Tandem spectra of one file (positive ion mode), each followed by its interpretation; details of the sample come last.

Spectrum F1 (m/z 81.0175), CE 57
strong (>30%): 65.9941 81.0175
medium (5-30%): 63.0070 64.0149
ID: Not annotated. Retention time: 1.6 min.

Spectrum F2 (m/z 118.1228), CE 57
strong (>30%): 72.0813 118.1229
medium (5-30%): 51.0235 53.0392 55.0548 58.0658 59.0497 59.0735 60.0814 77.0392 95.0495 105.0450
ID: Peaks explained: 72.0813 C4H10N+, 60.0814 C3H10N+, 59.0497 C3H7O+. Ion formula C6H16NO+; adduct and structure open. Class: Organonitrogen compounds. Confidence 1.00. Retention time: 1.6 min.
Candidates, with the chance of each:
  2-methylcholine, CC(O)C[N+](C)(C)C as [M]+ 0.30
  3-(trimethylazaniumyl)propan-1-olate, C[N+](C)(C)CCC[O-] as [M+H]+ 0.03
  something else 0.67

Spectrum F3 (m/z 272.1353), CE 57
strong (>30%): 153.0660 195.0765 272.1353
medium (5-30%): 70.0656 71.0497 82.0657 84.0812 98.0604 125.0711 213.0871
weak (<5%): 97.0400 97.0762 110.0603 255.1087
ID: Fragment formulas: 213.0871 C9H13N2O4+, 195.0765 C9H11N2O3+, 153.0660 C7H9N2O2+. Ion C10H18N5O4+, likely [M+H]+ of C10H17N5O4; structure open. Class: Carboxylic acids and derivatives. Confidence 0.96. Retention time: 2.8 min.
Candidates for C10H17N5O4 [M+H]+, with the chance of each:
  cyclo(L-arginyl-aspartyl), N=C(N)NCCCC1NC(=O)C(CC(=O)O)NC1=O 0.39
  something else 0.61

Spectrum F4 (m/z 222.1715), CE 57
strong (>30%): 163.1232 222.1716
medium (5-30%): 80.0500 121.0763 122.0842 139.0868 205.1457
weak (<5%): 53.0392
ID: Ion C11H20N5+, likely [M+H]+ of C11H19N5; structure open. Class: Diazines. Confidence 0.98. Retention time: 1.9 min.

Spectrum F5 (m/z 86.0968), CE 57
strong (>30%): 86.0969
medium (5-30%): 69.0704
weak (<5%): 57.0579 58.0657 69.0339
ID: Assigned ions: 69.0704 C5H9+, 58.0657 C3H8N+. Ion formula C5H12N+; adduct and structure open. Confidence 0.99. Retention time: 1.7 min.

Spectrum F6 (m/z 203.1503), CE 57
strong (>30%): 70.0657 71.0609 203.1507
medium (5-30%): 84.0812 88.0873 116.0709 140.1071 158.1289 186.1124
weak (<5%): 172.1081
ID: Ion C8H19N4O2+, likely [M+H]+ of C8H18N4O2; structure open. Class: Carboxylic acids and derivatives. Confidence 0.97. Retention time: 2.8 min.
Candidates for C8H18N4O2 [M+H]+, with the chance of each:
  Symmetric dimethylarginine, CN=C(NC)NCCCC(N)C(=O)O 0.21
  something else 0.79

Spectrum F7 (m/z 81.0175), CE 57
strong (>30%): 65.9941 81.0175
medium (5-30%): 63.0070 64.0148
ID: Unassigned. Retention time: 1.3 min.

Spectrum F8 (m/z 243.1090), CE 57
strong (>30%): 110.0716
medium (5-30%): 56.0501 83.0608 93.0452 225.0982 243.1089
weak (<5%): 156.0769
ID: Ion formula C9H15N4O4+; adduct and structure open. Class: Carboxylic acids and derivatives. Confidence 1.00. Retention time: 3.0 min.

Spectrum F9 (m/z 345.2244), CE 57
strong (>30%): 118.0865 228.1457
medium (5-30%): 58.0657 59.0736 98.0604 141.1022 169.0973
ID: The ion is best explained as C14H29N6O4+. Retention time: 2.4 min.

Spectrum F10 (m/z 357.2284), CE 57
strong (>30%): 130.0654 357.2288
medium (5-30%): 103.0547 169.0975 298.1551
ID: Tentative composition C20H29N4O2+. Confidence 0.69. Retention time: 2.1 min.

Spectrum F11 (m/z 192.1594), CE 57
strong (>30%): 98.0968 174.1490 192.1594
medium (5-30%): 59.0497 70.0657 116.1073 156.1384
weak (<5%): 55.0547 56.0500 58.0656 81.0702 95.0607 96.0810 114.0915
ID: Level 2: Triisopropanolamine | C9H21NO3 | [M+H]+ | CC(O)CN(CC(C)O)CC(C)O. Retention time: 1.7 min.

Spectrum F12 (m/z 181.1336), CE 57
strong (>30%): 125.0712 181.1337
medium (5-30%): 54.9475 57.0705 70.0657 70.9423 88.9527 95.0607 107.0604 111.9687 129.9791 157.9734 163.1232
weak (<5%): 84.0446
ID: Ion formula C10H17N2O+; adduct and structure open. Confidence 0.92. Retention time: 1.3 min.

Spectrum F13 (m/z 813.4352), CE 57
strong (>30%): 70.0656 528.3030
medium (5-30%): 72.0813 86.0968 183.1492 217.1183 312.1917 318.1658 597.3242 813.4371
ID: Peaks explained: 183.1492 C10H19N2O+, 70.0656 C4H8N+. Ion C36H61N8O13+, likely [M+H]+ of C36H60N8O13; structure open. Class: Polypeptides. Confidence 0.93. Retention time: 2.7 min.

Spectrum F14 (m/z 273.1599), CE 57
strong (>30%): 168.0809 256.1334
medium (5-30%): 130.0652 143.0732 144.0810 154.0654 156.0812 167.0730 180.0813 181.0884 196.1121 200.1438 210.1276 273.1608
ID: Ion C16H21N2O2+, likely [M+H]+ of C16H20N2O2; structure open. Confidence 0.96. Retention time: 1.9 min.
Candidates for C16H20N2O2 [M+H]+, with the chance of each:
  CC(C)CC1NC(C(=O)O)Cc2c1[nH]c1ccccc21 0.25
  CCCCC1NC(C(=O)O)Cc2c1[nH]c1ccccc21 0.06
  CC(C)=CCc1[nH]c2ccccc2c1CC(N)C(=O)O 0.04
  something else 0.65

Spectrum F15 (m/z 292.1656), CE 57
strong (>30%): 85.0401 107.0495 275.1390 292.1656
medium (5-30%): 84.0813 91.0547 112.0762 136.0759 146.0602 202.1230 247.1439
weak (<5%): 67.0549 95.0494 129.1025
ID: Ion formula C15H22N3O3+; adduct and structure open. Class: Carboxylic acids and derivatives. Confidence 0.99. Retention time: 2.4 min.

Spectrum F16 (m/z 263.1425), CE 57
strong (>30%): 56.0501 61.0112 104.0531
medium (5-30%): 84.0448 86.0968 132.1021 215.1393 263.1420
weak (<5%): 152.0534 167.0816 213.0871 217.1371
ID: Assigned ions: 215.1393 C10H19N2O3+, 104.0531 C4H10NS+, 86.0968 C5H12N+, 84.0448 C4H6NO+, 61.0112 C2H5S+, 56.0501 C3H6N+. Ion C11H23N2O3S+, likely [M+H]+ of C11H22N2O3S; structure open. Class: Carboxylic acids and derivatives. Confidence 0.99. Retention time: 2.1 min.
Candidates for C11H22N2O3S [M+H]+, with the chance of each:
  methionylisoleucine, CCC(C)C(NC(=O)C(N)CCSC)C(=O)O 0.30
  Met-Leu, CSCCC(N)C(=O)NC(CC(C)C)C(=O)O 0.17
  something else 0.53

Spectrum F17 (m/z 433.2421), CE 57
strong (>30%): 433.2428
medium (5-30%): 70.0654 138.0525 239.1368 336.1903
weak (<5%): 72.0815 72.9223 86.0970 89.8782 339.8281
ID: Fragment formulas: 336.1903 C15H27N3NaO4+, 239.1368 C10H20N2NaO3+, 138.0525 C5H9NNaO2+, 86.0970 C5H12N+, 72.0815 C4H10N+, 70.0654 C4H8N+. Ion C20H34N4NaO5+, likely [M+Na]+ of C20H34N4O5; structure open. Class: Polypeptides. Confidence 0.90. Retention time: 2.5 min.
Candidates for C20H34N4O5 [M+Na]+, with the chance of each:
  CC(C)C(N)C(=O)NC(C(=O)N1CCCC1C(=O)N1CCCC1C(=O)O)C(C)C 0.34
  something else 0.66

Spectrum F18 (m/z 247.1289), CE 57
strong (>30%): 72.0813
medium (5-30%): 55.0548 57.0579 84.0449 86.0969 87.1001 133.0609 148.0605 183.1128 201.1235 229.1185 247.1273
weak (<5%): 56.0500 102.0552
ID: Assigned ions: 148.0605 C5H10NO4+, 84.0449 C4H6NO+, 72.0813 C4H10N+, 55.0548 C4H7+. Level 3: C10H18N2O5 | [M+H]+ | Val-Glu or isomer | CC(C)C(N)C(=O)NC(CCC(=O)O)C(=O)O. Compound class: Carboxylic acids and derivatives. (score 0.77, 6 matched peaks). Retention time: 2.7 min.

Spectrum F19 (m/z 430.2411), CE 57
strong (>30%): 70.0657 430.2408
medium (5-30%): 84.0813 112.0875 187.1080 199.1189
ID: Ion C17H32N7O6+, likely [M+H]+ of C17H31N7O6; structure open. Class: Polypeptides. Confidence 0.96. Retention time: 3.0 min.
Candidates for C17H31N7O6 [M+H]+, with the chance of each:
  CC(NC(=O)C1CCCN1C(=O)C(CO)NC(=O)C(N)CCCNC(=N)N)C(=O)O (in silico) 0.15
  something else 0.85

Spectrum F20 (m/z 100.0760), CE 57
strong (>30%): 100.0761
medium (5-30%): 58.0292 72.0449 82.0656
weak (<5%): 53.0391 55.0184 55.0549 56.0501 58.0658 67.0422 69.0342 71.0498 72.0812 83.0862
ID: Assigned ions: 82.0656 C5H8N+, 72.0449 C3H6NO+, 58.0292 C2H4NO+. Ion formula C5H10NO+; adduct and structure open. May be an in-source fragment. Confidence 0.99. Retention time: 1.2 min.

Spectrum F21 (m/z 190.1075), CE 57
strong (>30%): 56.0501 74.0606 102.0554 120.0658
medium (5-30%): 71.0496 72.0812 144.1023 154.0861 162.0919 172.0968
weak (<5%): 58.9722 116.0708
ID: Ion formula C8H16NO4+; adduct and structure open. Class: Carboxylic acids and derivatives. Confidence 1.00. Retention time: 1.4 min.

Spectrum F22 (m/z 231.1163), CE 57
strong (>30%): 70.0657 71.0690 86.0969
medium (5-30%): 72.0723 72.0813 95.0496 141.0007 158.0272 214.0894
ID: Ion C10H19N2O2S+, likely [M+NH4]+ of C10H15NO2S; structure open. Class: Benzene and substituted derivatives. Confidence 0.92. Retention time: 2.3 min.
Candidates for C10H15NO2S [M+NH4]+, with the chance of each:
  N-tert-butylbenzenesulfonamide, CC(C)(C)NS(=O)(=O)c1ccccc1 0.09
  N-(2-methylpropyl)benzenesulfonamide, CC(C)CNS(=O)(=O)c1ccccc1 0.04
  something else 0.87

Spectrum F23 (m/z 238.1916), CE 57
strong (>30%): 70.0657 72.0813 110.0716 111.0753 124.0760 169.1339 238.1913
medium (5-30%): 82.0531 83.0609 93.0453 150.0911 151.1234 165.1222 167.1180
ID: Fragment formulas: 169.1339 C9H17N2O+, 110.0716 C5H8N3+, 70.0657 C4H8N+. Formula only (level 4): C13H23N3O, [M+H]+. Retention time: 2.1 min.

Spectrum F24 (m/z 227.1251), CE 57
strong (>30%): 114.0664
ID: Ion formula C8H15N6O2+; adduct and structure open. Confidence 0.99. Retention time: 1.7 min.

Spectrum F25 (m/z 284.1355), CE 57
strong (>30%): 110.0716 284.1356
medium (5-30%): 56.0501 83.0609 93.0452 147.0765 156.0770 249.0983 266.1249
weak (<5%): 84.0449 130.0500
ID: Peaks explained: 110.0716 C5H8N3+, 83.0609 C4H7N2+. Ion C11H18N5O4+, likely [M+H]+ of C11H17N5O4; structure open. Class: Carboxylic acids and derivatives. Confidence 1.00. Retention time: 3.0 min.
Candidates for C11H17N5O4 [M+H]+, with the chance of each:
  Histidylglutamine, NC(=O)CCC(NC(=O)C(N)Cc1c[nH]cn1)C(=O)O 0.45
  something else 0.55

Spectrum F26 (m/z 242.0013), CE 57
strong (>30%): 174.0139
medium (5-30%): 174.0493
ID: Unassigned. Retention time: 2.6 min.

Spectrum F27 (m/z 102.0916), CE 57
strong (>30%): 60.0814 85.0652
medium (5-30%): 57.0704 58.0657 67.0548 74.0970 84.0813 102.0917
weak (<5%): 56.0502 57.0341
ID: Ion formula C5H12NO+; adduct and structure open. Confidence 1.00. Retention time: 1.8 min.

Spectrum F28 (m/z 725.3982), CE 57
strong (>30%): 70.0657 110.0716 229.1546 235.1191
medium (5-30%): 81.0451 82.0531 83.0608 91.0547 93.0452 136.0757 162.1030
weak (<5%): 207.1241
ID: Fragments: 229.1546 C11H21N2O3+, 136.0757 C8H10NO+, 110.0716 C5H8N3+, 91.0547 C7H7+, 83.0608 C4H7N2+, 70.0657 C4H8N+. Ion formula C36H53N8O8+; adduct and structure open. Confidence 0.93. Retention time: 2.2 min.

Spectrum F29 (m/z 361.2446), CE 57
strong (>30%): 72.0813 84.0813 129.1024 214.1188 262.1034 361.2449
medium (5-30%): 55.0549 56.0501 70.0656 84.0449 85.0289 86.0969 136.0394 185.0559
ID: Ion C16H33N4O5+, likely [M+H]+ of C16H32N4O5; structure open. Confidence 0.92. Retention time: 2.9 min.

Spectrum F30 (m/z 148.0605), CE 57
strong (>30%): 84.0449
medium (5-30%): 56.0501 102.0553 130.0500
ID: Ion formula C5H10NO4+; adduct and structure open. Class: Carboxylic acids and derivatives. May be an in-source fragment. Confidence 1.00. Retention time: 2.8 min.

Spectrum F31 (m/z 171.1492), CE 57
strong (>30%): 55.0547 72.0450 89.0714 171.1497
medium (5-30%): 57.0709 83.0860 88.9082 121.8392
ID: Ion C9H19N2O+, likely [M+H]+ of C9H18N2O; structure open. Confidence 0.98. Retention time: 3.6 min.
Candidates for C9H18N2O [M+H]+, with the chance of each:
  3-Cyclohexyl-1,1-dimethylurea, CN(C)C(=O)NC1CCCCC1 0.44
  something else 0.56

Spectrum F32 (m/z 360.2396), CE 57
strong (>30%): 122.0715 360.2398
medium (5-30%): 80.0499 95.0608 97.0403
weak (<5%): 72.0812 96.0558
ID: Ion C19H30N5O2+, likely [M+H]+ of C19H29N5O2; structure open. Confidence 0.98. Retention time: 1.6 min.
Candidates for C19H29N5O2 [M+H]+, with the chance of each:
  O=C1CC2(CCCC2)CC(=O)N1CCCCNCCNc1ncccn1 0.45
  Gepirone, CC1(C)CC(=O)N(CCCCN2CCN(c3ncccn3)CC2)C(=O)C1 0.41
  something else 0.14

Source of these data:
Instrument: Thermo Q Exactive HF hybrid Orbitrap
Material: bacterial growth medium
Treatment: Buspironehydrochloride
Medium: Brain Heart Infusion
Run type: medium control
Dose: 20 µM
Dataset: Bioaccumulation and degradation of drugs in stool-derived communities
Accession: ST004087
